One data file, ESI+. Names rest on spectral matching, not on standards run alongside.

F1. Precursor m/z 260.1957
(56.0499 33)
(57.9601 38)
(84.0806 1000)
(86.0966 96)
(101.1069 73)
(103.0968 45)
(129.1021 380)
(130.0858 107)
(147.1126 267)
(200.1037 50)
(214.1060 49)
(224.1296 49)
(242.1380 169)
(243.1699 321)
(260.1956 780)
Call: The precursor loses H3N (ammonia) to 243.1699. Putatively H-Lys-Leu-OH (C12H25N3O3, [M+H]+): CC(C)CC(NC(=O)C(N)CCCCN)C(=O)O Could also be Lysyl-Isoleucine (CCC(C)C(NC(=O)C(N)CCCCN)C(=O)O). Belongs to Organic acids and derivatives > Carboxylic acids and derivatives. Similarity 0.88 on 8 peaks. RT 271 s.

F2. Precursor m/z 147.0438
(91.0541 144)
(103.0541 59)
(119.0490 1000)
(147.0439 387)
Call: Peaks explained: 119.0490 C8H7O+, 103.0541 C8H7+, 91.0541 C7H7+. Composition C9H7O2+; not identified further. May be an in-source fragment. (p = 1.00). RT 271 s.

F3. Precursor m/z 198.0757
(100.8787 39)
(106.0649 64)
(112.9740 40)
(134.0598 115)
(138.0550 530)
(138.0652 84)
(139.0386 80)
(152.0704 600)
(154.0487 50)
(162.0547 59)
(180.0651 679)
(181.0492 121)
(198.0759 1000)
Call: Fragment formulas: 181.0492 C9H9O4+, 180.0651 C9H10NO3+, 152.0704 C8H10NO2+, 139.0386 C7H7O3+, 138.0550 C7H8NO2+, 134.0598 C8H8NO+. Ion C9H12NO4+, likely [M+H]+ of C9H11NO4; structure open. (p = 0.82). RT 270 s.

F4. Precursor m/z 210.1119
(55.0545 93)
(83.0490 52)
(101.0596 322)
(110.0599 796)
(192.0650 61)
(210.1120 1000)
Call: Main product ions: 110.0599 C6H8NO+, 101.0596 C5H9O2+, 83.0490 C5H7O+, 55.0545 C4H7+. Composition C11H16NO3+; not identified further. (p = 0.99). RT 271 s.

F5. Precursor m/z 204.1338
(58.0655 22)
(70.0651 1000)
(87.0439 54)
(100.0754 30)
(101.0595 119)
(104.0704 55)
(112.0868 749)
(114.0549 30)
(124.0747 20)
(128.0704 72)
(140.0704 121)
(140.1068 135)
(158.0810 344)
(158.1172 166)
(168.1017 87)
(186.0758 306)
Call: Composition C8H18N3O3+; not identified further. (p = 0.94). RT 271 s.

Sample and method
Sample origin: Homo sapiens
Material: stool
Extract: wet
Method: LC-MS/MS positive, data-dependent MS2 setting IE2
Treatment: vegan diet
Title: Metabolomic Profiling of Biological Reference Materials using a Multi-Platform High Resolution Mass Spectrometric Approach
